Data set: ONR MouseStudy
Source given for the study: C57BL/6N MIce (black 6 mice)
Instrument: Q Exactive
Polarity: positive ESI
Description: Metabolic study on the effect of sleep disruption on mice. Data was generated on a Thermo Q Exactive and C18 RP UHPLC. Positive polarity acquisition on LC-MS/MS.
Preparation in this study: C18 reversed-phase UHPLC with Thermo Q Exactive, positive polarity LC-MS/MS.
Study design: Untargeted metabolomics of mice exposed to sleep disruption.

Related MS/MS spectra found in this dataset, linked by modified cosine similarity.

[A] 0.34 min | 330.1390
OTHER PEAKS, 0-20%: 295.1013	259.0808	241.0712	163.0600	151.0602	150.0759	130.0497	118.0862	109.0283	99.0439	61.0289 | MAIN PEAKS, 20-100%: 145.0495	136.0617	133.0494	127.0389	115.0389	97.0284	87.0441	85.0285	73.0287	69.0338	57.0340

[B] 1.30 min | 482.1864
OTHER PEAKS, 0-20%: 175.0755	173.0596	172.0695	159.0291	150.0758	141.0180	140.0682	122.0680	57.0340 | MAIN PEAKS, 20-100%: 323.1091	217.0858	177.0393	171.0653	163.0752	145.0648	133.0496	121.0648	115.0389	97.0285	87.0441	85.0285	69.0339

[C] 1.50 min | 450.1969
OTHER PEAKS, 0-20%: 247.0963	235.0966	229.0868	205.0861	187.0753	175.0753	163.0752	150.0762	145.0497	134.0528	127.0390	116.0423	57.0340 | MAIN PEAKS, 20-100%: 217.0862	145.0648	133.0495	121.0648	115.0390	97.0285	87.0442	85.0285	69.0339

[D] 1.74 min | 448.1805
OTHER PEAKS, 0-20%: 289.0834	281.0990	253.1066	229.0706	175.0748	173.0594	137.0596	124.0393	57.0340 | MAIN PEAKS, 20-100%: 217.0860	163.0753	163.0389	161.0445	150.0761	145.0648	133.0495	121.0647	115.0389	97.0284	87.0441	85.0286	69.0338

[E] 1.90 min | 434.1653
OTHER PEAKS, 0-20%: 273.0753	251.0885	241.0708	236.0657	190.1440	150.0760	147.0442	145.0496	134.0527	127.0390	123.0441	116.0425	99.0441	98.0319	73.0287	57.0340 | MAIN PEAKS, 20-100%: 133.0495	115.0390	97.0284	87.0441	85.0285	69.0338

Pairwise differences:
D to C: +2.0163, +H2
E to C: +16.0316, +CH4
C to B: +31.9895, +O2
A to E: +104.0263, +C7H4O

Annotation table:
C: Fragment formulas: 133.0495 C5H9O4+, 115.0390 C5H7O3+, 97.0285 C5H5O2+. [M+NH4]+ of C19H28O11: osmanthuside H, OCC1(O)COC(OCC2OC(OCCc3ccc(O)cc3)C(O)C(O)C2O)C1O, or an isomer much like it. Likely class: Phenols.
D: Ion formula C19H30NO11+; adduct and structure open. Likely class: Phenols.
E: Level 3: related to the [M+NH4]+ ion of Darendoside A, OCC1OC(OCCc2ccc(O)cc2)C(OC2OCC(O)(CO)C2O)C(O)C1O, with -CH4 (-16.0313 Da). Ion C18H28NO11+, neutral C18H24O11. The formula is firmer than the structure.
B: Fragments: 177.0393 C6H9O6+, 145.0648 C10H9O+, 133.0496 C5H9O4+, 115.0389 C5H7O3+, 97.0285 C5H5O2+, 85.0285 C4H5O2+. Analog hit: Darendoside A | OCC1OC(OCCc2ccc(O)cc2)C(OC2OCC(O)(CO)C2O)C(O)C1O | [M+NH4]+ | delta +31.9898 | +O2. Ion C19H32NO13+, neutral C19H28O13. The formula is firmer than the structure.
A: Ion formula C11H24NO10+; adduct and structure open. Likely class: Organooxygen compounds.
